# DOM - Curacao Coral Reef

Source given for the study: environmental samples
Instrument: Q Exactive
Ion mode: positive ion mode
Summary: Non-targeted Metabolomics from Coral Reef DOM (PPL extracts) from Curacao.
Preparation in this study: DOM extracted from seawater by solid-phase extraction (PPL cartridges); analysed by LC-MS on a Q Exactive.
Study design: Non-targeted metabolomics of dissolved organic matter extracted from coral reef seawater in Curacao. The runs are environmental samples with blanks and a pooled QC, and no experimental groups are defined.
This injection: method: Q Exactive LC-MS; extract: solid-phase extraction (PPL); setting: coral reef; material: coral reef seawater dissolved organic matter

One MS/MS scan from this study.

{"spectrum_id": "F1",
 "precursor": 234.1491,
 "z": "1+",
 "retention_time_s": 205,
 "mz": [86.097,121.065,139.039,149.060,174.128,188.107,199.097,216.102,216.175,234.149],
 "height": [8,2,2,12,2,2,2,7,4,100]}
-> Assigned ions: 188.107 C12H14NO+, 149.060 C9H9O2+, 121.065 C8H9O+, 86.097 C5H12N+. Ion formula C14H20NO2+; adduct and structure open. Confidence 0.99.
